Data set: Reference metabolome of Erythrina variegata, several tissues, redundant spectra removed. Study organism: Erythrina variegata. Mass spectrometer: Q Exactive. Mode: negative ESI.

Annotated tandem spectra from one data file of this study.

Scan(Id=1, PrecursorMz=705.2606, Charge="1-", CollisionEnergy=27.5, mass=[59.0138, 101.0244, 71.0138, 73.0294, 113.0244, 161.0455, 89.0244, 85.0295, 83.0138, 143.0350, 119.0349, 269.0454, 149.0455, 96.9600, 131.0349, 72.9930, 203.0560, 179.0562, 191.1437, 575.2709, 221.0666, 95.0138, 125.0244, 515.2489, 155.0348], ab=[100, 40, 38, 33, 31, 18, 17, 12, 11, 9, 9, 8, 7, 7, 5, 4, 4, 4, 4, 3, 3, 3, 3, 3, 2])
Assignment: Composition C31H45O18-; not identified further.

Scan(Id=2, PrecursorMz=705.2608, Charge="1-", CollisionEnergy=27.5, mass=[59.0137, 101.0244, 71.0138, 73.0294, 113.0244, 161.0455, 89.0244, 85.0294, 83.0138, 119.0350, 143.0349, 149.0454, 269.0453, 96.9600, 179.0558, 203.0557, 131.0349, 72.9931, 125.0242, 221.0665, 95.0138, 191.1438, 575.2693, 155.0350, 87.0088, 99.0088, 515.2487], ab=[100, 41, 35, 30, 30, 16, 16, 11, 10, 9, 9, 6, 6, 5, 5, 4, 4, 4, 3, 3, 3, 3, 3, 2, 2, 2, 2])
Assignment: Assigned ions: 161.0455 C6H9O5-, 113.0244 C5H5O3-, 101.0244 C4H5O3-, 73.0294 C3H5O2-, 71.0138 C3H3O2-, 59.0137 C2H3O2-. Composition C31H45O18-; not identified further.

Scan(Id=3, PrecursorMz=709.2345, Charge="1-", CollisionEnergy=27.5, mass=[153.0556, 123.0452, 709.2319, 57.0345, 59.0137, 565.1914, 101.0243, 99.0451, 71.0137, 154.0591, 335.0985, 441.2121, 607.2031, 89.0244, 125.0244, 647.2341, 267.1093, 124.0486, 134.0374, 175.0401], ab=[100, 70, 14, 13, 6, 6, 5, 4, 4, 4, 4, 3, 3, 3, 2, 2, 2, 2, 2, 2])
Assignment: Assigned ions: 565.1914 C27H33O13-, 153.0556 C8H9O3-, 123.0452 C7H7O2-, 101.0243 C4H5O3-, 59.0137 C2H3O2-, 57.0345 C3H5O-. Likely formula C33H42O17 ([M-H]-, ion C33H41O17-).

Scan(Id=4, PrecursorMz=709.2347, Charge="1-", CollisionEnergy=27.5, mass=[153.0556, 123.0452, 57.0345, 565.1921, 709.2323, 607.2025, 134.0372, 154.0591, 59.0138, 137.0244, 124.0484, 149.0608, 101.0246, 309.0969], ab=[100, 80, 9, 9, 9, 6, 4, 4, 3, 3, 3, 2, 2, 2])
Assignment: Likely formula C33H42O17 ([M-H]-, ion C33H41O17-).

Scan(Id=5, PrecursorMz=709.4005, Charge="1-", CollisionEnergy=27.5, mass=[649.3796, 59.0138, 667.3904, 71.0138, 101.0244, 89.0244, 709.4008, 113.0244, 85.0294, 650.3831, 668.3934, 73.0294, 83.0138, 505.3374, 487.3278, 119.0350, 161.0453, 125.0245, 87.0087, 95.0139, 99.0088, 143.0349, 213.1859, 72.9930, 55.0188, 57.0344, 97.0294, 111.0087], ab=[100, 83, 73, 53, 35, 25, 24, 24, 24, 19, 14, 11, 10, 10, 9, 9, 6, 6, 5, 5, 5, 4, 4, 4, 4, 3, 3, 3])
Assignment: Peaks explained: 667.3904 C32H59O14-, 649.3796 C32H57O13-, 59.0138 C2H3O2-. Composition C34H61O15-; not identified further.
